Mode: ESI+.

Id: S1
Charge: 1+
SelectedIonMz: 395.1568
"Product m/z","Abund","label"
"283.0999","158",""
"230.0774","349","C8H12N3O5+"
"202.0826","340","C7H12N3O4+"
"200.0706","145","C12H10NO2+"
"186.1243","178","C8H16N3O2+"
"185.0562","241","C7H9N2O4+"
"184.0721","284","C7H10N3O3+"
"166.0866","203","C9H12NO2+"
"157.0607","125","C6H9N2O3+"
"129.1020","134",""
"120.0810","999","C8H10N+"
"88.0395","273","C3H6NO2+"
"87.0555","312","C3H7N2O+"
"86.0967","313","C5H12N+"
"84.0810","162","C5H10N+"
"84.0447","131","C4H6NO+"
"72.0812","444","C4H10N+"
"70.0655","304","C4H8N+"
END
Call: Likely formula C17H22N4O7 ([M+H]+, ion C17H23N4O7+). Likely class: Polypeptides. Observed at 0.9 min.
Candidates for C17H22N4O7 [M+H]+, with the chance of each: Asn-Asp-Phe, NC(=O)CC(N)C(=O)NC(CC(=O)O)C(=O)NC(Cc1ccccc1)C(=O)O: 0.46; Asp-Asn-Phe, NC(=O)CC(NC(=O)C(N)CC(=O)O)C(=O)NC(Cc1ccccc1)C(=O)O: 0.07; not listed: 0.47

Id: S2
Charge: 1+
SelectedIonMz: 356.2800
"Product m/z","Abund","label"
"356.2802","999","C20H38NO4+ precursor"
"314.2691","216","C18H36NO3+ (C2H2O lost)"
"296.2581","56","C18H34NO2+ (C2H4O2 lost)"
"193.9973","39",""
"158.1543","51","C9H20NO+"
"151.0754","42","C9H11O2+"
"133.1016","72","C10H13+"
"121.1014","61","C9H13+"
"109.1014","79","C8H13+"
"107.0857","56","C8H11+"
"97.1012","50","C7H13+"
"95.0858","286","C7H11+"
"93.0699","65","C7H9+"
"85.0287","201","C4H5O2+"
"81.0702","236","C6H9+"
"69.0702","51","C5H9+"
"67.0548","49","C5H7+"
"60.0450","270","C2H6NO+"
END
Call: Composition C20H38NO4+; not identified further. Observed at 5.2 min.

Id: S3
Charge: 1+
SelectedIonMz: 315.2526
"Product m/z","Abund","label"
"279.2317","982","C18H31O2+ (2 H2O lost)"
"261.2210","355","C18H29O+ (3 H2O lost)"
"243.2102","122","C18H27+ (H8O4 lost)"
"162.0551","130",""
"161.1326","170","C12H17+"
"147.1174","311","C11H15+"
"137.1327","143","C10H17+"
"135.1166","175","C10H15+"
"123.1171","364","C9H15+"
"121.1013","175","C9H13+"
"109.1012","714","C8H13+"
"107.0858","288","C8H11+"
"95.0857","999","C7H11+"
"93.0702","278","C7H9+"
"85.0286","475","C4H5O2+"
"81.0702","812","C6H9+"
"69.0704","300","C5H9+"
"67.0547","435","C5H7+"
END
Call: Composition C18H35O4+; not identified further. Observed at 4.3 min.

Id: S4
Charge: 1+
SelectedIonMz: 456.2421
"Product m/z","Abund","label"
"438.2325","52","C23H36NO5S+ (H2O lost)"
"280.1725","70",""
"279.1705","283",""
"178.0584","155",""
"177.0549","999","C10H9O3+"
"148.0427","153","C5H10NO2S+"
"145.0287","184","C9H5O2+"
"132.0116","195","C4H6NO2S+"
"131.0162","37",""
"120.0808","40","C8H10N+"
"102.0373","35",""
"99.0806","52","C6H11O+"
"86.0966","206","C5H12N+"
"72.0812","67","C4H10N+"
"71.0859","62","C5H11+"
"70.0655","104","C4H8N+"
END
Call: Composition C23H38NO6S+; not identified further. This ion alone may not settle the call. Observed at 3.8 min.

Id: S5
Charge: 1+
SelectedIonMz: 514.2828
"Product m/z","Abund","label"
"478.2623","261","C26H40NO5S+ (2 H2O lost)"
"460.2520","319","C26H38NO4S+ (3 H2O lost)"
"353.2485","355","C24H33O2+"
"335.2374","552","C24H31O+"
"317.2269","239","C24H29+"
"288.1271","141",""
"229.1556","116",""
"208.0643","270","C7H14NO4S+"
"197.1325","184","C15H17+"
"173.1326","135","C13H17+"
"163.1121","182","C11H15O+"
"159.1171","139","C12H15+"
"126.0221","999","C2H8NO3S+"
"120.0810","164",""
"86.0966","600","C5H12N+"
"84.0809","148",""
"72.0812","204",""
"70.0655","443","C4H8N+"
END
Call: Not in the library, but it fragments like a known compound (CC(CCC(=O)NCCS(=O)(=O)O)C1CCC2C3C=CC4CC(=O)CCC4(C)C3CC(O)C12C) offset by +18.0106 = +H2O. Ion formula C26H44NO7S+. The link is tentative. Observed at 3.6 min.

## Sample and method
Sample origin: Mus musculus
Acquired on: Q Exactive
Sample metadata: method: reverse phase C18, positive ESI, Q Exactive; extract: methanol-water (1:1); material: jejunum
Dataset: ABX 3D Mouse Plates 1-16
